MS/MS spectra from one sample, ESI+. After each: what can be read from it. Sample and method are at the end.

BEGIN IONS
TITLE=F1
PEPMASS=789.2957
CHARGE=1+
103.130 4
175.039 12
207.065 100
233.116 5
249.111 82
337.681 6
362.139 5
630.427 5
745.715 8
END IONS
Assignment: Ion C39H49O17+, likely [M+H]+ of C39H48O17; structure open. Likely class: Lignan glycosides. Estimated probability 0.97. Retention 315 s.
Candidates for C39H48O17 [M+H]+, with the chance of each: COc1cc(C=CC(=O)OCC2OC(OCC3C(CO)Cc4cc(OC)c(O)c(OC)c4C3c3cc(OC)c(O)c(OC)c3)C(O)C(O)C2O)cc(OC)c1O: 48%; COc1cc(C=CC(=O)OCC2OC(OCC3C(Cc4cc(OC)c(O)c(OC)c4)COC3c3cc(OC)c(O)c(OC)c3)C(O)C(O)C2O)cc(OC)c1O: 6%; COc1cc(C=CC(=O)OCC2OC(OCC3C(OC)Cc4cc(OC)c(O)c(OC)c4C3c3cc(OC)c(O)c(OC)c3)C(O)C(O)C2O)cc(OC)c1O: 6%; other: 40%
Fragment ions: 249.111: C14H17O4+; 207.065: C11H11O4+; 175.039: C10H7O3+

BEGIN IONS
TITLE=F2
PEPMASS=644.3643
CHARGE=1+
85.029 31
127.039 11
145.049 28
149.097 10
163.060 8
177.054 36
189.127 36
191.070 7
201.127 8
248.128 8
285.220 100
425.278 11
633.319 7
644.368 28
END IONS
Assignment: Ion C32H54NO12+, likely [M+NH4]+ of C32H50O12; structure open. Estimated probability 0.96. Retention 335 s.
Candidates for C32H50O12 [M+NH4]+, with the chance of each: CC(C)c1cc2c(cc1OC1OC(CO)C(O)C(O)C1OC1OC(CO)C(O)C(O)C1O)C1(C)CCC(O)C(C)(C)C1CC2: 10%; other: 90%
Fragment ions: 644.368: C32H54NO12+ precursor; 285.220: C20H29O+; 248.128: C14H18NO3+; 201.127: C14H17O+; 191.070: C11H11O3+; 189.127: C13H17O+; 163.060: C6H11O5+; 149.097: C10H13O+; 145.049: C6H9O4+; 127.039: C6H7O3+; 85.029: C4H5O2+

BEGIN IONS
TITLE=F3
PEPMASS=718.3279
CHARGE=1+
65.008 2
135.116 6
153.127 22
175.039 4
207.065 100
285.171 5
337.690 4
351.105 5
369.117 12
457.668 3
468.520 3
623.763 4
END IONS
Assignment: Ion C33H52NO16+, likely [M+NH4]+ of C33H48O16; structure open. Estimated probability 0.99. Retention 323 s.
Fragment ions: 369.117: C17H21O9+; 207.065: C11H11O4+; 153.127: C10H17O+; 135.116: C10H15+

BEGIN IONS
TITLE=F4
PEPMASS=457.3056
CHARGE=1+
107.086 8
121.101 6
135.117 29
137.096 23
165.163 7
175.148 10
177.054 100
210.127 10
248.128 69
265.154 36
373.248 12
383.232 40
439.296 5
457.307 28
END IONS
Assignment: Ion C27H41N2O4+, likely [M+H]+ of C27H40N2O4; structure open. Estimated probability 0.91. Retention 346 s.
Fragment ions: 457.307: C27H41N2O4+ precursor; 439.296: C27H39N2O3+ (loss of H2O); 383.232: C23H31N2O3+ (loss of C4H10O); 373.248: C22H33N2O3+ (loss of C5H8O); 265.154: C14H21N2O3+; 248.128: C14H18NO3+; 210.127: C15H16N+; 175.148: C13H19+; 165.163: C12H21+; 137.096: C9H13O+; 135.117: C10H15+; 121.101: C9H13+; 107.086: C8H11+

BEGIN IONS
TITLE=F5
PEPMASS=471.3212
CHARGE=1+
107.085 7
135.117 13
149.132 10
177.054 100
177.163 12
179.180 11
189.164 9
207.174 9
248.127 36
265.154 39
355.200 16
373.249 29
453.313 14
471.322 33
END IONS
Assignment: Ion C28H43N2O4+, likely [M+H]+ of C28H42N2O4; structure open. Estimated probability 0.80. Retention 362 s.
Fragment ions: 471.322: C28H43N2O4+ precursor; 373.249: C22H33N2O3+ (loss of C6H10O); 265.154: C14H21N2O3+; 248.127: C14H18NO3+; 207.174: C14H23O+; 189.164: C14H21+; 179.180: C13H23+; 177.163: C13H21+; 149.132: C11H17+; 135.117: C10H15+; 107.085: C8H11+

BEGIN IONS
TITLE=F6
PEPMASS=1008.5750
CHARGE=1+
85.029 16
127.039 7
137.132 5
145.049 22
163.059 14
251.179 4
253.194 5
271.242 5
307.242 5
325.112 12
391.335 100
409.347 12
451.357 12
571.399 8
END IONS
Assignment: Ion C49H86NO20+, likely [M+NH4]+ of C49H82O20; structure open. Estimated probability 0.94. Retention 324 s.
Fragment ions: 571.399: C35H55O6+; 451.357: C31H47O2+; 409.347: C29H45O+; 391.335: C29H43+; 325.112: C12H21O10+; 307.242: C23H31+; 271.242: C20H31+; 253.194: C19H25+; 163.059: C6H11O5+; 145.049: C6H9O4+; 137.132: C10H17+; 127.039: C6H7O3+; 85.029: C4H5O2+

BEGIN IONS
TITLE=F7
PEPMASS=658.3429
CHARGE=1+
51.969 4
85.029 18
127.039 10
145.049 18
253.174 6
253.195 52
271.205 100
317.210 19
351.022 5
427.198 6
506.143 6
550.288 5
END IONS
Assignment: Ion C32H52NO13+, likely [M+NH4]+ of C32H48O13; structure open. Likely class: Prenol lipids. Estimated probability 0.98. Retention 382 s.
Fragment ions: 317.210: C20H29O3+; 271.205: C19H27O+; 253.195: C19H25+; 145.049: C6H9O4+; 127.039: C6H7O3+; 85.029: C4H5O2+

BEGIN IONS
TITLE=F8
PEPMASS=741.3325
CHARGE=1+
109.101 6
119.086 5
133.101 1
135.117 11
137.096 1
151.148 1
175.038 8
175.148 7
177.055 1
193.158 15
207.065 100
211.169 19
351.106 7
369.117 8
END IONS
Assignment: Composition C36H53O16+; not identified further. Estimated probability 0.99. Retention 317 s.
Fragment ions: 369.117: C17H21O9+; 351.106: C17H19O8+; 211.169: C13H23O2+; 207.065: C11H11O4+; 193.158: C13H21O+; 175.148: C13H19+; 175.038: C10H7O3+; 135.117: C10H15+; 119.086: C9H11+; 109.101: C8H13+

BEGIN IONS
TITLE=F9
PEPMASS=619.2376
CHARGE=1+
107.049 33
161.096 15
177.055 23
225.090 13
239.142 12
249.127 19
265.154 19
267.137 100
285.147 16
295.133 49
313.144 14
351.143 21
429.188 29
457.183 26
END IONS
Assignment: Composition C31H39O13+; not identified further. Estimated probability 0.95. Retention 327 s.
Fragment ions: 351.143: C18H23O7+; 313.144: C19H21O4+; 295.133: C19H19O3+; 285.147: C18H21O3+; 267.137: C18H19O2+; 249.127: C18H17O+; 239.142: C17H19O+; 225.090: C15H13O2+; 161.096: C11H13O+; 107.049: C7H7O+

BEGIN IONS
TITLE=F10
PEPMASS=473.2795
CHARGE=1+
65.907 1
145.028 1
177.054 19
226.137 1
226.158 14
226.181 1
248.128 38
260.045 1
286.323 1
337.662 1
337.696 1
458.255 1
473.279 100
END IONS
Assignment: Composition C30H37N2O3+; not identified further. Estimated probability 0.96. Retention 359 s.
Fragment ions: 473.279: C30H37N2O3+ precursor; 248.128: C14H18NO3+; 226.158: C16H20N+

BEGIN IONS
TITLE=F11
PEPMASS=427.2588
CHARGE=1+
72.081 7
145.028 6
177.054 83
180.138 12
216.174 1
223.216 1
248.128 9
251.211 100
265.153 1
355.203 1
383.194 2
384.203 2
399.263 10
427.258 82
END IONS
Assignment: Ion C25H35N2O4+, likely [M+H]+ of C25H34N2O4; structure open. Likely class: Cinnamic acids and derivatives. Estimated probability 0.95. Retention 400 s.
Candidates for C25H34N2O4 [M+H]+, with the chance of each: COc1cc(C=CC(=O)NCCCCNC(=O)C23CC4CC(CC(C4)C2)C3)ccc1O (in silico): 10%; other: 90%
Fragment ions: 427.258: C25H35N2O4+ precursor; 399.263: C24H35N2O3+ (loss of CO); 251.211: C15H27N2O+; 248.128: C14H18NO3+; 180.138: C11H18NO+; 145.028: C9H5O2+; 72.081: C4H10N+

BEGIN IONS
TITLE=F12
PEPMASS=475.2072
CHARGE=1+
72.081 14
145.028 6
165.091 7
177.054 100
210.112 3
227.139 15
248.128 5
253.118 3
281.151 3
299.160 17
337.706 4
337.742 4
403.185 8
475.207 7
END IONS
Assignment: Ion C24H31N2O8+, likely [M+H]+ of C24H30N2O8; structure open. Estimated probability 0.91. Retention 348 s.
Fragment ions: 475.207: C24H31N2O8+ precursor; 403.185: C21H27N2O6+ (loss of C3H4O2); 299.160: C14H23N2O5+; 248.128: C14H18NO3+; 227.139: C11H19N2O3+; 165.091: C10H13O2+; 145.028: C9H5O2+; 72.081: C4H10N+

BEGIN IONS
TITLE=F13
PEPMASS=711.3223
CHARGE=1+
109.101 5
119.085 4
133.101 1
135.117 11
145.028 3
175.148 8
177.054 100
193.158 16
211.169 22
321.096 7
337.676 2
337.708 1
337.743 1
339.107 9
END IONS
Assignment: Composition C35H51O15+; not identified further. Estimated probability 0.97. Retention 321 s.
Fragment ions: 339.107: C16H19O8+; 321.096: C16H17O7+; 211.169: C13H23O2+; 193.158: C13H21O+; 175.148: C13H19+; 135.117: C10H15+; 119.085: C9H11+; 109.101: C8H13+

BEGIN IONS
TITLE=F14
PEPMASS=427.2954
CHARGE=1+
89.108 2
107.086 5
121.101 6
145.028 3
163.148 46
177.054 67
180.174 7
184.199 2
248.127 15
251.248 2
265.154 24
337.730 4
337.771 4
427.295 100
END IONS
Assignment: Ion C26H39N2O3+, likely [M+H]+ of C26H38N2O3; structure open. Likely class: Cinnamic acids and derivatives. Estimated probability 0.97. Retention 409 s.
Candidates for C26H38N2O3 [M+H]+, with the chance of each: COc1cc(C=CC(=O)NCCCCNC23CC4CC(C)(CC(C)(C4)C2)C3)ccc1O: 61%; other: 39%
Fragment ions: 427.295: C26H39N2O3+ precursor; 265.154: C14H21N2O3+; 248.127: C14H18NO3+; 180.174: C12H22N+; 163.148: C12H19+; 145.028: C9H5O2+; 121.101: C9H13+; 107.086: C8H11+

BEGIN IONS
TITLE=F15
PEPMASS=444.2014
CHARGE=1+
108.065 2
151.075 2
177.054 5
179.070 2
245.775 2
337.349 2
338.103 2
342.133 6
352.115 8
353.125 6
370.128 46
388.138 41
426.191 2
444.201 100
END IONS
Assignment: Formula only (level 4): C24H29NO7, [M+H]+. Retention 410 s.
Fragment ions: 444.201: C24H30NO7+ precursor; 426.191: C24H28NO6+ (loss of H2O); 388.138: C20H22NO7+ (loss of C4H8); 370.128: C20H20NO6+ (loss of C4H10O); 353.125: C20H19NO5+•; 342.133: C19H20NO5+; 179.070: C10H11O3+; 151.075: C9H11O2+

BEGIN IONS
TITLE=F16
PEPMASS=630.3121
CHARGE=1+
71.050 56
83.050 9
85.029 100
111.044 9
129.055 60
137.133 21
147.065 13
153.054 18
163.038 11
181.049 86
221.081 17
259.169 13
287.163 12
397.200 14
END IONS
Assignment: Ion C30H48NO13+, likely [M+NH4]+ of C30H44O13; structure open. Estimated probability 0.98. Retention 338 s.
Fragment ions: 287.163: C18H23O3+; 259.169: C17H23O2+; 221.081: C12H13O4+; 181.049: C9H9O4+; 163.038: C9H7O3+; 153.054: C8H9O3+; 147.065: C6H11O4+; 137.133: C10H17+; 129.055: C6H9O3+; 111.044: C6H7O2+; 85.029: C4H5O2+; 83.050: C5H7O+; 71.050: C4H7O+

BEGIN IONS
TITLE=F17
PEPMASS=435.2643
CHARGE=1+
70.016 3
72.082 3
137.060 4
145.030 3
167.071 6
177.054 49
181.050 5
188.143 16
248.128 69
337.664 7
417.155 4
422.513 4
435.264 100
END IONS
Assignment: Composition C27H35N2O3+; not identified further. Estimated probability 0.98. Retention 354 s.
Fragment ions: 435.264: C27H35N2O3+ precursor; 248.128: C14H18NO3+; 188.143: C13H18N+; 167.071: C9H11O3+; 137.060: C8H9O2+

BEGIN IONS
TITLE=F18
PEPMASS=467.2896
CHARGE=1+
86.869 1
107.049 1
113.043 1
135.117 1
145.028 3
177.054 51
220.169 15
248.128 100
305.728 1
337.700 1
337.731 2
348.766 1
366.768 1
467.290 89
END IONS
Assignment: Composition C28H39N2O4+; not identified further. Estimated probability 0.99. Retention 333 s.
Fragment ions: 467.290: C28H39N2O4+ precursor; 248.128: C14H18NO3+; 220.169: C14H22NO+

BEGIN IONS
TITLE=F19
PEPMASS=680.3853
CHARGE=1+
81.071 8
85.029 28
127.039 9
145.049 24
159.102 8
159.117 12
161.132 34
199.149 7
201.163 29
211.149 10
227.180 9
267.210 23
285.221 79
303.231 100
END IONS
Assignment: Ion C32H58NO14+, likely [M+NH4]+ of C32H54O14; structure open. Likely class: Prenol lipids. Estimated probability 0.97. Retention 325 s.
Fragment ions: 303.231: C20H31O2+; 285.221: C20H29O+; 267.210: C20H27+; 227.180: C17H23+; 211.149: C16H19+; 201.163: C15H21+; 199.149: C15H19+; 161.132: C12H17+; 159.117: C12H15+; 159.102: C8H15O3+; 145.049: C6H9O4+; 127.039: C6H7O3+; 85.029: C4H5O2+; 81.071: C6H9+

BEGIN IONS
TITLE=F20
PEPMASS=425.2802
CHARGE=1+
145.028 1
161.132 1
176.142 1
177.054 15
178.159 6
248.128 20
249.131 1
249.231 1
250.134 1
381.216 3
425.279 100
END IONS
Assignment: Composition C26H37N2O3+; not identified further. Estimated probability 0.98. Retention 336 s.
Fragment ions: 425.279: C26H37N2O3+ precursor; 381.216: C23H29N2O3+ (loss of C3H8); 248.128: C14H18NO3+; 178.159: C12H20N+; 161.132: C12H17+; 145.028: C9H5O2+

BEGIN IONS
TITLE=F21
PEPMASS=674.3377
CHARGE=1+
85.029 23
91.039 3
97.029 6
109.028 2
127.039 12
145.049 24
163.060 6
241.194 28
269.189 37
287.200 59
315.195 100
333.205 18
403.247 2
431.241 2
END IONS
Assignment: Ion C32H52NO14+, likely [M+NH4]+ of C32H48O14; structure open. Likely class: Prenol lipids. Estimated probability 0.99. Retention 362 s.
Fragment ions: 333.205: C20H29O4+; 315.195: C20H27O3+; 287.200: C19H27O2+; 269.189: C19H25O+; 241.194: C18H25+; 163.060: C6H11O5+; 145.049: C6H9O4+; 127.039: C6H7O3+; 97.029: C5H5O2+; 85.029: C4H5O2+

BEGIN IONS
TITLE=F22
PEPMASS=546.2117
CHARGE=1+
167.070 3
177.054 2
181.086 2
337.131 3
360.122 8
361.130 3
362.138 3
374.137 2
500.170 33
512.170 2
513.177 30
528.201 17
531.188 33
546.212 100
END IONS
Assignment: The ion is best explained as C31H32NO8+. Retention 330 s.
Fragment ions: 546.212: C31H32NO8+ precursor; 531.188: C30H29NO8+•; 528.201: C31H30NO7+ (loss of H2O); 513.177: C30H27NO7+•; 512.170: C30H26NO7+ (loss of CH6O); 500.170: C29H26NO7+ (loss of C2H6O); 362.138: C22H20NO4+; 360.122: C22H18NO4+; 181.086: C10H13O3+; 167.070: C9H11O3+

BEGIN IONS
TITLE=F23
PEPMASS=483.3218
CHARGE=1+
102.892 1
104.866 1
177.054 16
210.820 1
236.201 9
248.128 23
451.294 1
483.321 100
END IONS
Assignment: Composition C29H43N2O4+; not identified further. Estimated probability 0.93. Retention 352 s.
Fragment ions: 483.321: C29H43N2O4+ precursor; 451.294: C28H39N2O3+ (loss of CH4O); 248.128: C14H18NO3+; 236.201: C15H26NO+

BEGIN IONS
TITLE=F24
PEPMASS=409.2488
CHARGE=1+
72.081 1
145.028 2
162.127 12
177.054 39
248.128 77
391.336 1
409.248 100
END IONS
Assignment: Composition C25H33N2O3+; not identified further. Estimated probability 0.96. Retention 314 s.
Fragment ions: 409.248: C25H33N2O3+ precursor; 248.128: C14H18NO3+; 162.127: C11H16N+

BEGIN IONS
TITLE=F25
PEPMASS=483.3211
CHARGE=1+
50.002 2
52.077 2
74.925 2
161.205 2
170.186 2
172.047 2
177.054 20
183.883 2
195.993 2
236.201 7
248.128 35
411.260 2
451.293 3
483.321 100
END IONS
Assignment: Composition C29H43N2O4+; not identified further. Estimated probability 0.93. Retention 376 s.
Fragment ions: 483.321: C29H43N2O4+ precursor; 248.128: C14H18NO3+; 236.201: C15H26NO+; 50.002: C3N+

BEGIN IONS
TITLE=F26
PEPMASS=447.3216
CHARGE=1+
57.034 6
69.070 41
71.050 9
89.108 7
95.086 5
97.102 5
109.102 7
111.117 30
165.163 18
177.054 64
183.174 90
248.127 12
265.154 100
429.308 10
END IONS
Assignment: Ion formula probably C26H43N2O4+. Estimated probability 0.80. Retention 372 s.
Fragment ions: 265.154: C14H21N2O3+; 248.127: C14H18NO3+; 183.174: C12H23O+; 165.163: C12H21+; 111.117: C8H15+; 109.102: C8H13+; 97.102: C7H13+; 95.086: C7H11+; 89.108: C4H13N2+; 71.050: C4H7O+; 69.070: C5H9+; 57.034: C3H5O+

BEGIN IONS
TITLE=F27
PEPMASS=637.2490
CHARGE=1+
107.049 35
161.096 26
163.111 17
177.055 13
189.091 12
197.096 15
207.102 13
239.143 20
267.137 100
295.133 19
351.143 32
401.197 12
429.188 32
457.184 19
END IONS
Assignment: Composition C31H41O14+; not identified further. Estimated probability 0.96. Retention 327 s.
Fragment ions: 457.184: C25H29O8+; 351.143: C18H23O7+; 295.133: C19H19O3+; 267.137: C18H19O2+; 239.143: C17H19O+; 197.096: C14H13O+; 189.091: C12H13O2+; 163.111: C11H15O+; 161.096: C11H13O+; 107.049: C7H7O+

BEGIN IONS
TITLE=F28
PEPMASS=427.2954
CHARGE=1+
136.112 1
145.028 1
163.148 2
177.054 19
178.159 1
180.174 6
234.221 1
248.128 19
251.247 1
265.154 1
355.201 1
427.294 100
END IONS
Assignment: Composition C26H39N2O3+; not identified further. Estimated probability 0.98. Retention 328 s.
Fragment ions: 427.294: C26H39N2O3+ precursor; 265.154: C14H21N2O3+; 251.247: C16H31N2+; 248.128: C14H18NO3+; 180.174: C12H22N+; 178.159: C12H20N+; 163.148: C12H19+; 145.028: C9H5O2+

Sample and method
Organism: Nandina domestica
Mass spectrometer: Orbitrap Fusion
This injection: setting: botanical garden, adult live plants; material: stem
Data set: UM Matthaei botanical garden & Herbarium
